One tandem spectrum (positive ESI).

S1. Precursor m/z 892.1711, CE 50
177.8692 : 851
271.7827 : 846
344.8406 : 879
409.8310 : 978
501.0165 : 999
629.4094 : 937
No confident match or formula. Elutes at 5.5 min.

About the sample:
Sample origin: Homo sapiens (uninfected)
Instrument: Thermo Orbitrap Exploris 240
Run details: health: uninfected; time: 8 h; material: red blood cells; dose: 41 µM; chromatography: HILIC; Atlantis Premier BEH Z-HILIC (100 x 2.1mm, 1.7um)
Title: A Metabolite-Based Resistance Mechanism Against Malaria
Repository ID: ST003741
